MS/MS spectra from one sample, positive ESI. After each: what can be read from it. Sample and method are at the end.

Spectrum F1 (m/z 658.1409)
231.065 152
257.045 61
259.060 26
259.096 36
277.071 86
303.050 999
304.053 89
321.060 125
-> Composition C30H28NO16+; not identified further. Another ion of the same compound would help confirm this. (p = 0.96). Elutes at 209 s.
Peaks:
- 321.060: C15H13O8+
- 303.050: C15H11O7+
- 277.071: C14H13O6+
- 257.045: C14H9O5+
- 231.065: C13H11O4+

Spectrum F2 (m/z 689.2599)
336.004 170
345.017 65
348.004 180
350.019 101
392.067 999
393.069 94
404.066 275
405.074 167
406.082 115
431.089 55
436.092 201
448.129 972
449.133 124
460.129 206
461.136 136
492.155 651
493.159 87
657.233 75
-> Unassigned. Elutes at 373 s.

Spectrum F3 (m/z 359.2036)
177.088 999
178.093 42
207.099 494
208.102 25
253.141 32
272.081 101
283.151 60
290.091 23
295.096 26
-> Composition C14H27N6O5+; not identified further. Class: Organonitrogen compounds. (p = 0.97). Elutes at 262 s.
Peaks:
- 283.151: C11H19N6O3+ loss of C3H8O2
- 177.088: C7H9N6+
Structure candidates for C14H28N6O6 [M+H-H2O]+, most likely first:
- COCN(CO)c1nc(N(COC)COC)nc(N(COC)COC)n1: 30%
- not listed: 70%

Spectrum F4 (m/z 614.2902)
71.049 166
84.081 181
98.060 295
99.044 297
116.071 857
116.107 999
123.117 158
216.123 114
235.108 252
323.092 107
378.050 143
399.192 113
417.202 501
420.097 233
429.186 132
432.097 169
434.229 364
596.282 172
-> Best formula C33H36FN7O4 as [M+H]+; not identified further. Elutes at 200 s.
Peaks:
- 432.097: C21H13FN6O4+•
- 420.097: C20H13FN6O4+•
- 399.192: C23H23N6O+
- 323.092: C20H11N4O+
- 235.108: C12H15N2O3+
- 216.123: C10H18NO4+
- 123.117: C9H15+
- 116.107: C6H14NO+
- 116.071: C5H10NO2+
- 99.044: C5H7O2+
- 98.060: C5H8NO+
- 84.081: C5H10N+
- 71.049: C4H7O+

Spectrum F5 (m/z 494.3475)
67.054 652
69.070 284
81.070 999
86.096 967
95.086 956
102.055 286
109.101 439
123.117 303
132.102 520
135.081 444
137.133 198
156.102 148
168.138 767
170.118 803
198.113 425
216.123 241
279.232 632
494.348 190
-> Tentative composition C28H48NO6+. Another ion of the same compound would help confirm this. (p = 0.71). Elutes at 435 s.
Peaks:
- 494.348: precursor
- 279.232: C18H31O2+
- 216.123: C10H18NO4+
- 198.113: C10H16NO3+
- 170.118: C9H16NO2+
- 168.138: C10H18NO+
- 156.102: C8H14NO2+
- 137.133: C10H17+
- 135.081: C9H11O+
- 123.117: C9H15+
- 109.101: C8H13+
- 95.086: C7H11+
- 81.070: C6H9+
- 69.070: C5H9+
- 67.054: C5H7+

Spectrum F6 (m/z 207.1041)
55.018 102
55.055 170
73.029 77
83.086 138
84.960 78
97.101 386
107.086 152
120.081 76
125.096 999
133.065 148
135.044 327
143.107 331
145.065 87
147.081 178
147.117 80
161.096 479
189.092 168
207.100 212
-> Likely formula C9H18O3S ([M+H]+, ion C9H19O3S+). (p = 0.92). Elutes at 206 s.
Peaks:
- 143.107: C8H15O2+ loss of CH4OS
- 125.096: C8H13O+ loss of CH6O2S
- 107.086: C8H11+
- 97.101: C7H13+
- 83.086: C6H11+
- 73.029: C3H5O2+
- 55.055: C4H7+
- 55.018: C3H3O+
Structure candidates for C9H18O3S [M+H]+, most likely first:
- C[S+]([O-])CCCCCCCC(=O)O (in silico): 12%
- not listed: 88%

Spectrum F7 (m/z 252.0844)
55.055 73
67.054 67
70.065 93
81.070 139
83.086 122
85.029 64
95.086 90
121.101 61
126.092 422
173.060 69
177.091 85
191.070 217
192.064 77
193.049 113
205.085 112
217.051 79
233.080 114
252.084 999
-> Composition C10H15NNaO5+; not identified further. Another ion of the same compound would help confirm this. (p = 0.98). Elutes at 122 s.
Peaks:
- 252.084: precursor
- 193.049: C10H9O4+ loss of H6NNaO
- 192.064: C8H11NNaO3+ loss of C2H4O2
- 126.092: C7H12NO+
- 121.101: C9H13+
- 95.086: C7H11+
- 85.029: C4H5O2+
- 83.086: C6H11+
- 81.070: C6H9+
- 70.065: C4H8N+
- 67.054: C5H7+
- 55.055: C4H7+

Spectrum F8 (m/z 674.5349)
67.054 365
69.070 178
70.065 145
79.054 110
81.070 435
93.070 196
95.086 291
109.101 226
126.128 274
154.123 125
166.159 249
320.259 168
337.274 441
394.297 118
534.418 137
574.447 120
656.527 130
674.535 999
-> Level 4: C41H71NO6 | [M+H]+. Elutes at 662 s.
Peaks:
- 674.535: precursor
- 656.527: C41H70NO5+ loss of H2O
- 574.447: C35H60NO5+
- 337.274: C21H37O3+
- 320.259: C20H34NO2+
- 166.159: C11H20N+
- 154.123: C9H16NO+
- 126.128: C8H16N+
- 109.101: C8H13+
- 95.086: C7H11+
- 93.070: C7H9+
- 81.070: C6H9+
- 79.054: C6H7+
- 70.065: C4H8N+
- 69.070: C5H9+
- 67.054: C5H7+

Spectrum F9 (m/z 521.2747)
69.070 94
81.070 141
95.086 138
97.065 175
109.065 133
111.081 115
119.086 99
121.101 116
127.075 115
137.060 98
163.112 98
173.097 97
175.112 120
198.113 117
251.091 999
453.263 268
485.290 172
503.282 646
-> Composition C28H41O9+; not identified further. (p = 0.95). Elutes at 266 s.
Peaks:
- 251.091: C13H15O5+
- 175.112: C12H15O+
- 173.097: C12H13O+
- 163.112: C11H15O+
- 137.060: C8H9O2+
- 127.075: C7H11O2+
- 121.101: C9H13+
- 119.086: C9H11+
- 111.081: C7H11O+
- 109.065: C7H9O+
- 97.065: C6H9O+
- 95.086: C7H11+
- 81.070: C6H9+
- 69.070: C5H9+

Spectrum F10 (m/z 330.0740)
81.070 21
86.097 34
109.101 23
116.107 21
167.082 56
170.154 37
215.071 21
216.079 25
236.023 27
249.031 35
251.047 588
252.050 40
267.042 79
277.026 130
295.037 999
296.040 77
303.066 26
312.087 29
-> Likely formula C14H13ClO6 ([M+NH4]+, ion C14H17ClNO6+). (p = 0.99). Elutes at 219 s.
Peaks:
- 295.037: C14H12ClO5+ loss of H2O + NH3
- 277.026: C14H10ClO4+ loss of 2 H2O + NH3
- 267.042: C13H12ClO4+ loss of CH5NO2
- 251.047: C13H12ClO3+ loss of CH5NO3

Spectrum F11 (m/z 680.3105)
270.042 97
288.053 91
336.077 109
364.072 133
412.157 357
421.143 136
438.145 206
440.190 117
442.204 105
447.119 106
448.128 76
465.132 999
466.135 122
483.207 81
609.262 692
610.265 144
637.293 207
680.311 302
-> No annotation. Elutes at 459 s.

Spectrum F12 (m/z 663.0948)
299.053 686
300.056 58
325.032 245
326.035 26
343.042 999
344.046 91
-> Composition C30H24NaO16+; not identified further. (p = 0.97). Elutes at 209 s.
Peaks:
- 343.042: C15H12NaO8+
- 325.032: C15H10NaO7+
- 299.053: C14H12NaO6+

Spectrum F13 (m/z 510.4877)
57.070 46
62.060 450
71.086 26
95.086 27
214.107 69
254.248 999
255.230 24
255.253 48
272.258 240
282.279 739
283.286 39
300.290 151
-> Likely formula C32H63NO3 ([M+H]+, ion C32H64NO3+). (p = 0.95). Elutes at 669 s.
Peaks:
- 300.290: C18H38NO2+
- 282.279: C18H36NO+
- 272.258: C16H34NO2+
- 254.248: C16H32NO+
- 62.060: C2H8NO+
- 57.070: C4H9+
Structure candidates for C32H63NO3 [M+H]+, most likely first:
- 2-(hexadecanoylamino)ethyl tetradecanoate, CCCCCCCCCCCCCCCC(=O)NCCOC(=O)CCCCCCCCCCCCC: 19%
- CCCCCCCCCCCCCCCC(=O)OCCNC(=O)CCCCCCCCCCCCC (in silico): 8%
- N-(2-hydroxyethyl)-N-tetradecanoylhexadecanamide, CCCCCCCCCCCCCCCC(=O)N(CCO)C(=O)CCCCCCCCCCCCC: 4%
- not listed: 69%

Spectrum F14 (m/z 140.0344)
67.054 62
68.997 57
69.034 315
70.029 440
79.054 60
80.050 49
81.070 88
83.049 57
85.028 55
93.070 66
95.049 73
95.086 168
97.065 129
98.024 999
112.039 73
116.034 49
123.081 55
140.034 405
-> Composition C6H6NO3+; not identified further. (p = 0.95). Elutes at 189 s.
Peaks:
- 140.034: precursor
- 112.039: C5H6NO2+ loss of CO
- 98.024: C4H4NO2+ loss of C2H2O
- 85.028: C4H5O2+ loss of C2HNO
- 70.029: C3H4NO+ loss of C3H2O2
- 69.034: C4H5O+ loss of C2HNO2
- 68.997: C3HO2+ loss of C3H5NO

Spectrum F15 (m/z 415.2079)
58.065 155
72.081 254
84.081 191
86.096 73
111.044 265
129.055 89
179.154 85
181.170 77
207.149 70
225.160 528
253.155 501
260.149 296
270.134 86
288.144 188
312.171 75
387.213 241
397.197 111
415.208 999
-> Level 4: C19H30N2O8 | [M+H]+. Elutes at 224 s.
Peaks:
- 415.208: precursor
- 397.197: C19H29N2O7+ loss of H2O
- 387.213: C18H31N2O7+ loss of CO
- 288.144: C13H22NO6+
- 270.134: C13H20NO5+
- 260.149: C12H22NO5+
- 253.155: C13H21N2O3+
- 225.160: C12H21N2O2+
- 207.149: C12H19N2O+
- 181.170: C11H21N2+
- 179.154: C11H19N2+
- 129.055: C6H9O3+
- 111.044: C6H7O2+
- 86.096: C5H12N+
- 84.081: C5H10N+
- 72.081: C4H10N+
- 58.065: C3H8N+

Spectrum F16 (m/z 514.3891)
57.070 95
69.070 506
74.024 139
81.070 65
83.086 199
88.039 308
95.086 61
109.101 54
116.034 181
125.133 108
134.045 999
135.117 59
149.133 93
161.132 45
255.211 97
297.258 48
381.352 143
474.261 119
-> Likely formula C32H51NO4 ([M+H]+, ion C32H52NO4+). (p = 0.92). Elutes at 499 s.
Peaks:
- 381.352: C28H45+
- 297.258: C22H33+
- 255.211: C19H27+
- 161.132: C12H17+
- 149.133: C11H17+
- 135.117: C10H15+
- 134.045: C4H8NO4+
- 125.133: C9H17+
- 116.034: C4H6NO3+
- 109.101: C8H13+
- 95.086: C7H11+
- 88.039: C3H6NO2+
- 83.086: C6H11+
- 81.070: C6H9+
- 74.024: C2H4NO2+
- 69.070: C5H9+
- 57.070: C4H9+

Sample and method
Organism or sample type: Alternaria
Instrument: Q Exactive
Sample: material: fungal culture extract; method: C18 reverse phase, positive ESI, Q Exactive; time: 3 weeks; extract: ethyl acetate
Data set: Chemical and Genetic Fungal Diversity
MassIVE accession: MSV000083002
